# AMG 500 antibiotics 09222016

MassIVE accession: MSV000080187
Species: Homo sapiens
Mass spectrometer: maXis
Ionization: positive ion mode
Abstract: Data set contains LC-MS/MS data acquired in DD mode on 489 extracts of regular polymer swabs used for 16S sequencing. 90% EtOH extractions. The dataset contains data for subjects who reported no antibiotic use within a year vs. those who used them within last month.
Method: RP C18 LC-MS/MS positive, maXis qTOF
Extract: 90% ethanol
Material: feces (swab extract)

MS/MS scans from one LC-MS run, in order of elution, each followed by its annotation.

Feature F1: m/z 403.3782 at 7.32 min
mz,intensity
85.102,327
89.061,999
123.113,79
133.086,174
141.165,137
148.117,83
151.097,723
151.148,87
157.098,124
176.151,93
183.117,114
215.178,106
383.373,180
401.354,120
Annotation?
C24H51O4+; most likely C24H50O4 as [M+H]+. No structure assigned. (p = 0.91).
Assigned peaks: 85.102: C6H13+ | 141.165: C10H21+ | 151.097: C6H15O4+ | 151.148: C11H19+
Chance of each structure for C24H50O4 [M+H]+: 0.38 2-[2-(2-octadecoxyethoxy)ethoxy]ethanol, CCCCCCCCCCCCCCCCCCOCCOCCOCCO | 0.03 1-[2-[2-(2-nonoxyethoxy)ethoxy]ethoxy]nonane, CCCCCCCCCOCCOCCOCCOCCCCCCCCC | 0.03 1-[2-[2-(2-octoxyethoxy)ethoxy]ethoxy]decane, CCCCCCCCCCOCCOCCOCCOCCCCCCCC | 0.03 1-[2-[2-(2-hexoxyethoxy)ethoxy]ethoxy]dodecane, CCCCCCCCCCCCOCCOCCOCCOCCCCCC | 0.53 something else

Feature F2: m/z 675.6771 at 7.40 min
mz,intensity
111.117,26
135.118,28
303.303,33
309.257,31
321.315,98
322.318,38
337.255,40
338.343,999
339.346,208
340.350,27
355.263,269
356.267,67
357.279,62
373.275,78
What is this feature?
Composition C44H87N2O2+; not identified further. Class: Fatty Acyls. (p = 0.99).
Assigned peaks: 321.315: C22H41O+ | 338.343: C22H44NO+

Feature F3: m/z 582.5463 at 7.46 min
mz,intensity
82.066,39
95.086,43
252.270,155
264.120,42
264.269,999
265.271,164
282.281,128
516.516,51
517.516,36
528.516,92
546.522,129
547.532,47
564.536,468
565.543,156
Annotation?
C36H72NO4+; most likely C36H71NO4 as [M+H]+. No structure assigned. (p = 0.97).
Assigned peaks: 95.086: C7H11+ | 252.270: C17H34N+ | 264.269: C18H34N+ | 282.281: C18H36NO+ | 516.516: C35H66NO+ (loss of CH6O3) | 528.516: C36H66NO+ (loss of 3 H2O) | 564.536: C36H70NO3+ (loss of H2O)

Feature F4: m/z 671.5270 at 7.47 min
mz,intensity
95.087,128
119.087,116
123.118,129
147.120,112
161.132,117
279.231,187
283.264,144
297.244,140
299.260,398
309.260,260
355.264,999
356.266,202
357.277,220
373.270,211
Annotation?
C42H71O6+; most likely C42H70O6 as [M+H]+. No structure assigned. (p = 0.92).
Assigned peaks: 119.087: C9H11+ | 161.132: C12H17+ | 283.264: C18H35O2+ | 297.244: C18H33O3+ | 299.260: C18H35O3+ | 309.260: C23H33+ | 355.264: C24H35O2+

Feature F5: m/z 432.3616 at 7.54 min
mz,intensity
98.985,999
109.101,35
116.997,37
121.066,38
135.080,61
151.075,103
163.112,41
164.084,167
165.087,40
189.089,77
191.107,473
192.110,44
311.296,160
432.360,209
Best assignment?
No annotation.

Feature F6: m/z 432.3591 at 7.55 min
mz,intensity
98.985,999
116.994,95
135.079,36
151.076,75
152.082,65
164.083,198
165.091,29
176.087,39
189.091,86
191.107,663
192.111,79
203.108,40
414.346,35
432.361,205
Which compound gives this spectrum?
No annotation.

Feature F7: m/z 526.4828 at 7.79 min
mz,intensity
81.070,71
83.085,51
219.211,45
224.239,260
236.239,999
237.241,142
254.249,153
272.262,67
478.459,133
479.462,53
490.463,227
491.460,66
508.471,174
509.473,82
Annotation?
Composition C32H64NO4+; not identified further. (p = 0.93).
Assigned peaks: 81.070: C6H9+ | 83.085: C6H11+ | 219.211: C16H27+ | 224.239: C15H30N+ | 236.239: C16H30N+ | 254.249: C16H32NO+ | 490.463: C32H60NO2+ (loss of 2 H2O) | 508.471: C32H62NO3+ (loss of H2O)

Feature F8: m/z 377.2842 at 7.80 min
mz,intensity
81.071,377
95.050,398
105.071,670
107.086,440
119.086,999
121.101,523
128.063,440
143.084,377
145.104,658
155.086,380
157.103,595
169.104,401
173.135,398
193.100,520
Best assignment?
Composition C27H37O+; not identified further. (p = 0.95).
Assigned peaks: 95.050: C6H7O+ | 105.071: C8H9+ | 107.086: C8H11+ | 119.086: C9H11+ | 121.101: C9H13+ | 128.063: C10H8+• | 155.086: C12H11+ | 157.103: C12H13+
Chance of each structure for C27H40O3 [M+H-2H2O]+: 0.30 Calcipotriol, C=C1C(=CC=C2CCCC3(C)C2CCC3C(C)C=CC(O)C2CC2)CC(O)CC1O | 0.70 something else

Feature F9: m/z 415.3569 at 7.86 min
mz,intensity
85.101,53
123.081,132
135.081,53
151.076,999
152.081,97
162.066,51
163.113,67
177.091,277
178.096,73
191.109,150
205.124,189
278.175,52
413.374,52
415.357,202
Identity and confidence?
Composition C28H47O2+; not identified further. (p = 0.99).
Assigned peaks: 85.101: C6H13+ | 123.081: C8H11O+ | 135.081: C9H11O+ | 151.076: C9H11O2+ | 163.113: C11H15O+ | 177.091: C11H13O2+ | 205.124: C13H17O2+ | 415.357: C28H47O2+ (precursor)
Chance of each structure for C28H46O2 [M+H]+: 0.14 CC(C)=CCCC(C)CCCC(C)CCCC1(C)CCc2cc(O)c(C)c(C)c2O1 | 0.07 CC(C)=CCCC(C)CCCC(C)CCCC1(C)CCc2c(C)c(O)cc(C)c2O1 | 0.79 something else

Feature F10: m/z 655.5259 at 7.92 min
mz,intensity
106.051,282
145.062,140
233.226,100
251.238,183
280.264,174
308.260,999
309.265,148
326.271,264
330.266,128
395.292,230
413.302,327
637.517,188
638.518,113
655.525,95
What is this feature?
C37H71N2O7+; most likely C37H70N2O7 as [M+H]+. No structure assigned. (p = 0.99).
Assigned peaks: 106.051: C3H8NO3+ | 145.062: C5H9N2O3+ | 233.226: C17H29+ | 251.238: C17H31O+ | 280.264: C18H34NO+ | 308.260: C19H34NO2+ | 326.271: C19H36NO3+ | 330.266: C18H36NO4+ | 395.292: C22H39N2O4+ | 413.302: C22H41N2O5+ | 637.517: C37H69N2O6+ (loss of H2O) | 655.525: C37H71N2O7+ (precursor)
Chance of each structure for C37H70N2O7 [M+H]+: 0.45 CC(C)CCCCCCCCCCCC(=O)OC(CCCCCCCCCCCC(C)C)CC(=O)NCC(=O)NC(CO)C(=O)O | 0.07 NAGlySer 15:0/17:0, CCCCCCCCCCCCCCC(=O)OC(CCCCCCCC)CCCCCCCC(=O)NCC(=O)NC(CO)C(=O)O | 0.48 something else

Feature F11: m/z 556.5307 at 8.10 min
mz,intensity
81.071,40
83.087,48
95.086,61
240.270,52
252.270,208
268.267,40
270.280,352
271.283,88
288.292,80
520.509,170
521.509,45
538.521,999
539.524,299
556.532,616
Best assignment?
C34H70NO4+; most likely C34H69NO4 as [M+H]+. No structure assigned. Class: Sphingolipids. (p = 0.99).
Assigned peaks: 81.071: C6H9+ | 83.087: C6H11+ | 95.086: C7H11+ | 240.270: C16H34N+ | 252.270: C17H34N+ | 270.280: C17H36NO+ | 288.292: C17H38NO2+ | 520.509: C34H66NO2+ (loss of 2 H2O) | 538.521: C34H68NO3+ (loss of H2O) | 556.532: C34H70NO4+ (precursor)

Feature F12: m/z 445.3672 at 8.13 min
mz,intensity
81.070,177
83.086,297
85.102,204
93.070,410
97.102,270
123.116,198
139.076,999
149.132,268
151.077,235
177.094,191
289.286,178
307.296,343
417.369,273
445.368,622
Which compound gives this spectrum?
Composition C29H49O3+; not identified further. (p = 0.98).
Assigned peaks: 81.070: C6H9+ | 83.086: C6H11+ | 85.102: C6H13+ | 93.070: C7H9+ | 97.102: C7H13+ | 139.076: C8H11O2+ | 149.132: C11H17+ | 445.368: C29H49O3+ (precursor)
Chance of each structure for C29H48O3 [M+H]+: 0.08 Cc1c(C)c2c(c(C=O)c1O)CCC(C)(CCCC(C)CCCC(C)CCCC(C)C)O2 | 0.04 CC(=CCC1=C(C)C(=O)C2(C)OC2(C)C1=O)CCCC(C)CCCC(C)CCCC(C)C | 0.88 something else
